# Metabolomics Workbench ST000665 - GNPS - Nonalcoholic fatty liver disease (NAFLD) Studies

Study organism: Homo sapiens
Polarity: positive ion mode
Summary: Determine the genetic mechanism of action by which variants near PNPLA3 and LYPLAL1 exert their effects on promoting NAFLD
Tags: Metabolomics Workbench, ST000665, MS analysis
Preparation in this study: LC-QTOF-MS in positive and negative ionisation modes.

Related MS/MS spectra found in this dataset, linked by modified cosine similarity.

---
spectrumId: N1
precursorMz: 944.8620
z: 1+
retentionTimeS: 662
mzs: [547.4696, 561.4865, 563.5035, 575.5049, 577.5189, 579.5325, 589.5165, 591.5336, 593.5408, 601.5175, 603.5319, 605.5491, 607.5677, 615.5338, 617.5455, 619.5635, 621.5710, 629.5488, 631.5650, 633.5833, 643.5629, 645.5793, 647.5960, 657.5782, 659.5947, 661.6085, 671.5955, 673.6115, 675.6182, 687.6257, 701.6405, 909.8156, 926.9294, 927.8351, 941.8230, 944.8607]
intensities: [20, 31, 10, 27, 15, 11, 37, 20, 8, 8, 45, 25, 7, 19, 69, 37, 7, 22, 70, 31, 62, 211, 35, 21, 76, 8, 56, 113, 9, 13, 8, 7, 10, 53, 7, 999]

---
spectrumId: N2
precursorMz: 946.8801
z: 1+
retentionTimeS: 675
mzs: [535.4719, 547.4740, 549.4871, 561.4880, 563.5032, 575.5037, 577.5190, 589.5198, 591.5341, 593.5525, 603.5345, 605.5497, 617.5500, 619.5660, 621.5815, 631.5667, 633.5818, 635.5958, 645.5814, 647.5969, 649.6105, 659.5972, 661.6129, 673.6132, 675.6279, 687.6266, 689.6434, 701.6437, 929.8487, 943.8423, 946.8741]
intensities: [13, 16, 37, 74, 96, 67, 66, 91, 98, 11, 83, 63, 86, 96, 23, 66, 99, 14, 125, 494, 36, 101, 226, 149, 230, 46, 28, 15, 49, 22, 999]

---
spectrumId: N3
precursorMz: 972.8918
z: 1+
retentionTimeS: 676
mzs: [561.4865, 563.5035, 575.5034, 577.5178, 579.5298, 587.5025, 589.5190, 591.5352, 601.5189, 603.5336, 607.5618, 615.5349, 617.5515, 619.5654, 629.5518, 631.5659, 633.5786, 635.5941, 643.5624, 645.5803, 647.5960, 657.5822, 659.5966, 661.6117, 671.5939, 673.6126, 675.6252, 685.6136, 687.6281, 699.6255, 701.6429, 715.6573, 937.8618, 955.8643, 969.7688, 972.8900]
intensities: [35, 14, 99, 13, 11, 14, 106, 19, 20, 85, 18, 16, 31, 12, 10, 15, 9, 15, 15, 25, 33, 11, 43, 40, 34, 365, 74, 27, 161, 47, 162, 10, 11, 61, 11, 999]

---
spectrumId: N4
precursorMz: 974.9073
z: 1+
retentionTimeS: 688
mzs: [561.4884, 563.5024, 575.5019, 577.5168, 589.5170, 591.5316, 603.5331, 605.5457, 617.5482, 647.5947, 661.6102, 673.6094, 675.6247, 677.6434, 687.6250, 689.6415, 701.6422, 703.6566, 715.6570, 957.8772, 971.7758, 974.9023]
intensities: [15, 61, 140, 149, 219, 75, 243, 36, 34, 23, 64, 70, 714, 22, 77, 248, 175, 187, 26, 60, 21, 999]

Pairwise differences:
N1 to N3: +28.0298, +C2H4
N2 to N3: +26.0117, +C2H2
N2 to N4: +28.0273, +C2H4

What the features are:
N3: Level 3: TG 59:3 | C62H114O6 | [M+NH4]+.
N1: Lipid: TG 57:3 (C60H110O6, [M+NH4]+).
N2: Level 3: TG 57:2 | C60H112O6 | [M+NH4]+. Only the total of carbons and double bonds is known.
N4: Fragment formulas: 689.6415 C45H85O4+, 603.5331 C39H71O4+. [M+NH4]+ of TG 59:2, C62H116O6 (rule-based lipid annotation). Sum composition; the individual chains are not resolved.
